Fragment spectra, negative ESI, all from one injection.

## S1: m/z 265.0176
(79.9573 10.1);(108.0216 19.7) "C6H4O2-•";(171.9834 29.7) "C6H4O4S-•";(202.0788 5.6);(265.0173 100.0) "precursor"
Best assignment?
Likely formula C12H10O5S ([M-H]-, ion C12H9O5S-). Likely class: Benzene and substituted derivatives.
Chance of each structure for C12H10O5S [M-H]-: 4-(4-hydroxyphenoxy)benzenesulfonic acid, O=S(=O)(O)c1ccc(Oc2ccc(O)cc2)cc1 (48%) | 4-(2-hydroxyphenoxy)benzenesulfonic acid, O=S(=O)(O)c1ccc(Oc2ccccc2O)cc1 (4%) | none of these (48%)

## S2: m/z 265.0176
(79.9574 11.0);(108.0217 20.0) "C6H4O2-•";(171.9835 30.3) "C6H4O4S-•";(265.0175 100.0) "precursor"
Identity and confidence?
Likely formula C12H10O5S ([M-H]-, ion C12H9O5S-). Likely class: Benzene and substituted derivatives.
Chance of each structure for C12H10O5S [M-H]-: 4-(4-hydroxyphenoxy)benzenesulfonic acid, O=S(=O)(O)c1ccc(Oc2ccc(O)cc2)cc1 (48%) | 4-(2-hydroxyphenoxy)benzenesulfonic acid, O=S(=O)(O)c1ccc(Oc2ccccc2O)cc1 (4%) | none of these (48%)

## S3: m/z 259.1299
(130.0874 82.0) "C6H12NO2- (C5H7NO3 lost)";(143.1191 100.0) "C7H15N2O- (C4H4O4 lost)";(202.0788 25.7);(229.1194 87.4) "C10H17N2O4- (CH2O lost)";(259.1300 17.5) "precursor"
What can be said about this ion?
Likely formula C11H20N2O5 ([M-H]-, ion C11H19N2O5-). Likely class: Carboxylic acids and derivatives.

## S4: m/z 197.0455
(151.0401 29.8) "C8H7O3- (CH2O2 lost)";(190.0508 3.1);(191.0562 3.7);(193.0503 4.5);(195.0511 3.7);(197.0455 100.0) "precursor"
Which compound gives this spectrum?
The ion is C9H9O5-.

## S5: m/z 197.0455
(80.9652 6.1);(97.0295 4.4) "C5H5O2- (C4H4O3 lost)";(122.9758 3.1);(123.0452 5.4) "C7H7O2- (C2H2O3 lost)";(134.9760 3.1);(151.0613 5.4);(152.9866 2.7);(153.0558 34.7) "C8H9O3- (CO2 lost)";(178.9655 2.9);(197.0457 100.0) "precursor"
Which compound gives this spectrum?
The ion is C9H9O5-.

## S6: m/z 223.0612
(151.0401 4.6) "C8H7O3- (C3H4O2 lost)";(193.0503 0.7) "C10H9O4- (CH2O lost)";(197.0455 15.3) "C9H9O5- (C2H2 lost)";(198.0487 1.5);(223.0612 100.0) "precursor"
What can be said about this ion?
The ion is C11H11O5-.

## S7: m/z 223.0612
(121.0297 2.2) "C7H5O2- (C4H6O3 lost)";(163.0402 30.5) "C9H7O3- (C2H4O2 lost)";(193.0507 7.3) "C10H9O4- (CH2O lost)";(202.0788 4.2);(205.0506 6.5) "C11H9O4- (H2O lost)";(223.0615 100.0) "precursor"
Best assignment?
The ion is C11H11O5-.

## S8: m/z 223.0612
(135.0450 2.5) "C8H7O2- (C3H4O3 lost)";(163.0399 50.1) "C9H7O3- (C2H4O2 lost)";(193.0503 7.4) "C10H9O4- (CH2O lost)";(202.0788 10.8);(205.0505 6.4) "C11H9O4- (H2O lost)";(223.0611 100.0) "precursor"
What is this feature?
The ion is C11H11O5-.

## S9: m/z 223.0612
(137.0609 17.3) "C8H9O2- (C3H2O3 lost)";(163.0401 12.7) "C9H7O3- (C2H4O2 lost)";(177.0560 14.3) "C10H9O3- (CH2O2 lost)";(179.0714 100.0) "C10H11O3- (CO2 lost)";(223.0612 74.9) "precursor"
Identity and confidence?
The ion is C11H11O5-.

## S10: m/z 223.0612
(163.0401 52.2) "C9H7O3- (C2H4O2 lost)";(193.0505 7.5) "C10H9O4- (CH2O lost)";(202.0788 7.3);(205.0507 5.8) "C11H9O4- (H2O lost)";(223.0613 100.0) "precursor"
What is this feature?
The ion is C11H11O5-.

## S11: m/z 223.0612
(59.0140 3.4) "C2H3O2- (C9H8O3 lost)";(163.0401 33.0) "C9H7O3- (C2H4O2 lost)";(193.0506 7.4) "C10H9O4- (CH2O lost)";(202.0788 4.3);(205.0505 6.9) "C11H9O4- (H2O lost)";(223.0614 100.0) "precursor"
Which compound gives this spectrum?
The ion is C11H11O5-.

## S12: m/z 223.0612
(59.0139 13.9) "C2H3O2- (C9H8O3 lost)";(163.0402 48.4) "C9H7O3- (C2H4O2 lost)";(223.0614 100.0) "precursor"
Annotation?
The ion is C11H11O5-.

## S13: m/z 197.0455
(71.0139 6.6) "C3H3O2- (C6H6O3 lost)";(80.9652 28.0);(97.0295 31.1) "C5H5O2- (C4H4O3 lost)";(107.0502 6.3) "C7H7O- (C2H2O4 lost)";(109.0659 6.5) "C7H9O- (C2O4 lost)";(111.0452 9.1) "C6H7O2- (C3H2O3 lost)";(122.9759 8.9);(123.0452 36.3) "C7H7O2- (C2H2O3 lost)";(134.9759 6.9);(135.0451 6.0) "C8H7O2- (CH2O3 lost)";(139.0400 5.3) "C7H7O3- (C2H2O2 lost)";(153.0558 74.8) "C8H9O3- (CO2 lost)";(197.0457 100.0) "precursor"
Identity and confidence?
The ion is C9H9O5-.

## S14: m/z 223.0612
(119.0501 7.4) "C8H7O- (C3H4O4 lost)";(121.0295 17.8) "C7H5O2- (C4H6O3 lost)";(135.0451 8.0) "C8H7O2- (C3H4O3 lost)";(151.0400 7.4) "C8H7O3- (C3H4O2 lost)";(163.0400 100.0) "C9H7O3- (C2H4O2 lost)";(190.0271 5.3);(193.0506 10.9) "C10H9O4- (CH2O lost)";(202.0788 9.9);(205.0504 11.1) "C11H9O4- (H2O lost)";(223.0611 77.0) "precursor"
Best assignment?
The ion is C11H11O5-.

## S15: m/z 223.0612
(59.0139 12.6) "C2H3O2- (C9H8O3 lost)";(80.9652 13.9);(121.0296 19.1) "C7H5O2- (C4H6O3 lost)";(163.0400 100.0) "C9H7O3- (C2H4O2 lost)";(202.0788 16.7);(223.0612 68.1) "precursor"
What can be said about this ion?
The ion is C11H11O5-.

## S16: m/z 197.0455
(80.9652 8.8);(97.0295 4.8) "C5H5O2- (C4H4O3 lost)";(122.9759 4.7);(123.0451 5.9) "C7H7O2- (C2H2O3 lost)";(134.9759 4.1);(151.0613 3.7);(152.9866 3.7);(153.0557 36.3) "C8H9O3- (CO2 lost)";(178.9655 4.3);(197.0455 100.0) "precursor"
Identity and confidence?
The ion is C9H9O5-.

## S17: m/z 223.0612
(121.0294 2.6) "C7H5O2- (C4H6O3 lost)";(151.0399 1.4) "C8H7O3- (C3H4O2 lost)";(163.0400 32.7) "C9H7O3- (C2H4O2 lost)";(190.0271 1.6);(193.0504 6.9) "C10H9O4- (CH2O lost)";(202.0788 4.4);(205.0504 6.9) "C11H9O4- (H2O lost)";(223.0612 100.0) "precursor"
Annotation?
The ion is C11H11O5-.

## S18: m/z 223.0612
(59.0138 4.2) "C2H3O2- (C9H8O3 lost)";(163.0399 50.0) "C9H7O3- (C2H4O2 lost)";(193.0504 7.1) "C10H9O4- (CH2O lost)";(202.0788 7.5);(205.0505 6.5) "C11H9O4- (H2O lost)";(223.0611 100.0) "precursor"
Annotation?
The ion is C11H11O5-.

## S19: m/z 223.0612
(59.0139 8.9) "C2H3O2- (C9H8O3 lost)";(163.0401 47.0) "C9H7O3- (C2H4O2 lost)";(223.0613 100.0) "precursor"
Identity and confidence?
The ion is C11H11O5-.

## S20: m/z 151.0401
(71.0138 4.3) "C3H3O2- (C5H4O lost)";(107.0503 100.0) "C7H7O- (CO2 lost)";(151.0399 7.9) "precursor"
Annotation?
Likely formula C8H8O3 ([M-H]-, ion C8H7O3-).
Chance of each structure for C8H8O3 [M-H]-: Mandelic acid, O=C(O)C(O)c1ccccc1 (17%) | 2-Hydroxyphenylacetic acid, O=C(O)Cc1ccccc1O (5%) | 6-Methylsalicylic acid, Cc1cccc(O)c1C(=O)O (5%) | 5-Methylsalicylic acid, Cc1ccc(O)c(C(=O)O)c1 (3%) | 4-hydroxy-3-methylbenzoic acid, Cc1cc(C(=O)O)ccc1O (3%) | none of these (67%)

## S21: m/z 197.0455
(80.9652 8.3);(97.0294 4.7) "C5H5O2- (C4H4O3 lost)";(122.9757 4.1);(123.0452 6.0) "C7H7O2- (C2H2O3 lost)";(134.9758 3.2);(151.0612 4.8);(152.9867 2.5);(153.0557 35.8) "C8H9O3- (CO2 lost)";(178.9656 3.3);(197.0455 100.0) "precursor"
What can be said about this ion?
The ion is C9H9O5-.

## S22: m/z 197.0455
(80.9652 8.3);(97.0295 4.3) "C5H5O2- (C4H4O3 lost)";(122.9758 4.0);(123.0452 5.3) "C7H7O2- (C2H2O3 lost)";(134.9757 3.3);(139.0401 2.7) "C7H7O3- (C2H2O2 lost)";(151.0613 4.7);(152.9864 3.0);(153.0558 36.1) "C8H9O3- (CO2 lost)";(178.9656 3.8);(197.0456 100.0) "precursor"
Which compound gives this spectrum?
The ion is C9H9O5-.
